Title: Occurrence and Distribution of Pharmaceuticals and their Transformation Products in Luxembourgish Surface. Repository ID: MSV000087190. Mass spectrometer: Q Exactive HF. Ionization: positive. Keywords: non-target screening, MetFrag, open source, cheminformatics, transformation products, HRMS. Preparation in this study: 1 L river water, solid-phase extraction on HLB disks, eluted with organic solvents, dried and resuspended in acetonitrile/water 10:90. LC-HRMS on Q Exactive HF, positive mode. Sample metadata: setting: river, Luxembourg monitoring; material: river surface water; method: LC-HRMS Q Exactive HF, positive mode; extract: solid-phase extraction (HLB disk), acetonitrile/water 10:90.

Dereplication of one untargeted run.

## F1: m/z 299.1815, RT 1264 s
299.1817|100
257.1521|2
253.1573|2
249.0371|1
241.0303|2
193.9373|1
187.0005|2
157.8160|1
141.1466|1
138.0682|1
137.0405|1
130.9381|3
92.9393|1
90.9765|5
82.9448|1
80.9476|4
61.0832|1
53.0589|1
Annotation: No annotation.

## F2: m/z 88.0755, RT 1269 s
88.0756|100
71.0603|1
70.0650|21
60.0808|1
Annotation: C4H10NO+; most likely C4H9NO as [M+H]+. No structure assigned.
Peaks: 60.0808 = C3H10N+ (CO lost); 70.0650 = C4H8N+ (H2O lost); 88.0756 = C4H10NO+ (precursor)
Ranked candidates for C4H9NO [M+H]+: Morpholine, C1COCCN1 (32%); 2-(1-Aziridinyl)ethanol, OCCN1CC1 (9%); Dimethylacetamide, CC(=O)N(C)C (4%); something else (55%)

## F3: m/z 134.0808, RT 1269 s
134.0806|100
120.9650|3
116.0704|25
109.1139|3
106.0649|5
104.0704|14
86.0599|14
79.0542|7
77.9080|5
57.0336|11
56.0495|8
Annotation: Unassigned.

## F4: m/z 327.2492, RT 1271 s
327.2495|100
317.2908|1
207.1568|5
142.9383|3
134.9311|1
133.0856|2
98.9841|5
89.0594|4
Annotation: No annotation.

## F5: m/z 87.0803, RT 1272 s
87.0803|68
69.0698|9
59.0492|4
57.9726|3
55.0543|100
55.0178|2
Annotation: C5H11O+; most likely C5H10O as [M+H]+. No structure assigned.
Peaks: 55.0543 = C4H7+ (CH4O lost); 59.0492 = C3H7O+ (C2H4 lost); 69.0698 = C5H9+ (H2O lost); 87.0803 = C5H11O+ (precursor)
Ranked candidates for C5H10O [M+H]+: Pentanal, CCCCC=O (6%); 2-Pentanone, CCCC(C)=O (5%); Isovaleraldehyde, CC(C)CC=O (5%); something else (84%)

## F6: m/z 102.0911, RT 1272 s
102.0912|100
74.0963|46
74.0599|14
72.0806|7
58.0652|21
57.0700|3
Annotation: The ion is C5H12NO+.
Peaks: 57.0700 = C4H9+ (CH3NO lost); 58.0652 = C3H8N+ (C2H4O lost); 72.0806 = C4H10N+ (CH2O lost); 74.0599 = C3H8NO+ (C2H4 lost); 74.0963 = C4H12N+ (CO lost); 102.0912 = C5H12NO+ (precursor)

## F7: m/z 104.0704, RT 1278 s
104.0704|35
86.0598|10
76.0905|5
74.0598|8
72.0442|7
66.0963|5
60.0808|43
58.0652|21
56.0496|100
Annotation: The ion is C4H10NO2+.
Peaks: 56.0496 = C3H6N+ (CH4O2 lost); 58.0652 = C3H8N+ (CH2O2 lost); 60.0808 = C3H10N+ (CO2 lost); 72.0442 = C3H6NO+ (CH4O lost); 74.0598 = C3H8NO+ (CH2O lost); 86.0598 = C4H8NO+ (H2O lost); 104.0704 = C4H10NO2+ (precursor)

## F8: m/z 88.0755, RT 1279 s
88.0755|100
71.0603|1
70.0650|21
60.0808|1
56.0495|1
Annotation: C4H10NO+; most likely C4H9NO as [M+H]+. No structure assigned.
Peaks: 60.0808 = C3H10N+ (CO lost); 70.0650 = C4H8N+ (H2O lost); 88.0755 = C4H10NO+ (precursor)
Ranked candidates for C4H9NO [M+H]+: Morpholine, C1COCCN1 (33%); 2-(1-Aziridinyl)ethanol, OCCN1CC1 (6%); something else (61%)

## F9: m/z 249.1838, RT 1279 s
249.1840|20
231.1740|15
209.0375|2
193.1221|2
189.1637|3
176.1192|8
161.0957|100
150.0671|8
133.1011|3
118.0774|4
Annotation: Ion formula probably C16H25O2+.
Peaks: 161.0957 = C11H13O+ (C5H12O lost); 231.1740 = C16H23O+ (H2O lost); 249.1840 = C16H25O2+ (precursor)

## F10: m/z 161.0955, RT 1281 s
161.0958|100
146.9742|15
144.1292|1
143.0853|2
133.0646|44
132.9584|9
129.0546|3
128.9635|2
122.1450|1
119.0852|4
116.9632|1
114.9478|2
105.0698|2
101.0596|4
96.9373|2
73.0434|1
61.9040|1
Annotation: The ion is C11H13O+.
Peaks: 105.0698 = C8H9+ (C3H4O lost); 119.0852 = C9H11+ (C2H2O lost); 133.0646 = C9H9O+ (C2H4 lost); 143.0853 = C11H11+ (H2O lost); 161.0958 = C11H13O+ (precursor)

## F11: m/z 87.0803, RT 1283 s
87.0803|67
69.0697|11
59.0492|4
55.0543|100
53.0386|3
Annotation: C5H11O+; most likely C5H10O as [M+H]+. No structure assigned.
Peaks: 55.0543 = C4H7+ (CH4O lost); 69.0697 = C5H9+ (H2O lost); 87.0803 = C5H11O+ (precursor)
Ranked candidates for C5H10O [M+H]+: Pentanal, CCCCC=O (6%); 2-Pentanone, CCCC(C)=O (5%); Isovaleraldehyde, CC(C)CC=O (5%); something else (84%)

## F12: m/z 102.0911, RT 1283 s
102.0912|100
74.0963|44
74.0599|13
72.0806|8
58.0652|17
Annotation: The ion is C5H12NO+.
Peaks: 58.0652 = C3H8N+ (C2H4O lost); 72.0806 = C4H10N+ (CH2O lost); 74.0599 = C3H8NO+ (C2H4 lost); 74.0963 = C4H12N+ (CO lost); 102.0912 = C5H12NO+ (precursor)

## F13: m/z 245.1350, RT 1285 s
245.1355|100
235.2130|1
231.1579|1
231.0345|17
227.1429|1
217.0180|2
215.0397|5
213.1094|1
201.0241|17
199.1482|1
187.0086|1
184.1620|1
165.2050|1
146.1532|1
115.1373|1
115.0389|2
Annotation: No confident match or formula.

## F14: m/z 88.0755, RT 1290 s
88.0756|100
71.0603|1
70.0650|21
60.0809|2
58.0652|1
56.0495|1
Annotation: C4H10NO+; most likely C4H9NO as [M+H]+. No structure assigned.
Peaks: 60.0809 = C3H10N+ (CO lost); 70.0650 = C4H8N+ (H2O lost); 88.0756 = C4H10NO+ (precursor)
Ranked candidates for C4H9NO [M+H]+: Morpholine, C1COCCN1 (32%); 2-(1-Aziridinyl)ethanol, OCCN1CC1 (9%); Dimethylacetamide, CC(=O)N(C)C (4%); something else (55%)

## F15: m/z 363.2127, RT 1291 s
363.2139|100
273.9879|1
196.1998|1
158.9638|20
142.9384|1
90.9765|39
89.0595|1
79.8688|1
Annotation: Unassigned.

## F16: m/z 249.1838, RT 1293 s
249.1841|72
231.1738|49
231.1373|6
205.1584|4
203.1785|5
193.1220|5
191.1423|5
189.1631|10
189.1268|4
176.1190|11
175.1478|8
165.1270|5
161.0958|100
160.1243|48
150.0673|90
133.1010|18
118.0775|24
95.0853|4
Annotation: Ion formula probably C16H25O2+.
Peaks: 118.0775 = C9H10+•; 133.1010 = C10H13+; 150.0673 = C9H10O2+•; 160.1243 = C12H16+•; 161.0958 = C11H13O+ (C5H12O lost); 165.1270 = C11H17O+ (C5H8O lost); 175.1478 = C13H19+ (C3H6O2 lost); 176.1190 = C12H16O+•; 189.1631 = C14H21+ (C2H4O2 lost); 191.1423 = C13H19O+ (C3H6O lost); 193.1220 = C12H17O2+ (C4H8 lost); 203.1785 = C15H23+ (CH2O2 lost); 231.1738 = C16H23O+ (H2O lost); 249.1841 = C16H25O2+ (precursor)

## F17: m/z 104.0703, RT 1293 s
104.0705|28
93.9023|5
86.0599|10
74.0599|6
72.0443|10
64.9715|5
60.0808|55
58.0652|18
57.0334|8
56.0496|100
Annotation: The ion is C4H10NO2+.
Peaks: 56.0496 = C3H6N+ (CH4O2 lost); 57.0334 = C3H5O+ (CH5NO lost); 58.0652 = C3H8N+ (CH2O2 lost); 60.0808 = C3H10N+ (CO2 lost); 72.0443 = C3H6NO+ (CH4O lost); 74.0599 = C3H8NO+ (CH2O lost); 86.0599 = C4H8NO+ (H2O lost); 104.0705 = C4H10NO2+ (precursor)

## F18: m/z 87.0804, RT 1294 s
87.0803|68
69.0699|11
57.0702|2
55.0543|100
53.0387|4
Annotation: C5H11O+; most likely C5H10O as [M+H]+. No structure assigned.
Peaks: 53.0387 = C4H5+ (CH6O lost); 55.0543 = C4H7+ (CH4O lost); 69.0699 = C5H9+ (H2O lost); 87.0803 = C5H11O+ (precursor)
Ranked candidates for C5H10O [M+H]+: Pentanal, CCCCC=O (6%); 2-Pentanone, CCCC(C)=O (5%); Isovaleraldehyde, CC(C)CC=O (5%); something else (84%)

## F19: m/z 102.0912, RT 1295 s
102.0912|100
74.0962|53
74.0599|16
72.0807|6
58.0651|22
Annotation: The ion is C5H12NO+.
Peaks: 58.0651 = C3H8N+ (C2H4O lost); 72.0807 = C4H10N+ (CH2O lost); 74.0599 = C3H8NO+ (C2H4 lost); 74.0962 = C4H12N+ (CO lost); 102.0912 = C5H12NO+ (precursor)

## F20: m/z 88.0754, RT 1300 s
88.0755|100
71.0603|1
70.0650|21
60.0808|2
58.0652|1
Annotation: C4H10NO+; most likely C4H9NO as [M+H]+. No structure assigned.
Peaks: 60.0808 = C3H10N+ (CO lost); 70.0650 = C4H8N+ (H2O lost); 88.0755 = C4H10NO+ (precursor)
Ranked candidates for C4H9NO [M+H]+: Morpholine, C1COCCN1 (32%); 2-(1-Aziridinyl)ethanol, OCCN1CC1 (9%); Dimethylacetamide, CC(=O)N(C)C (4%); something else (55%)
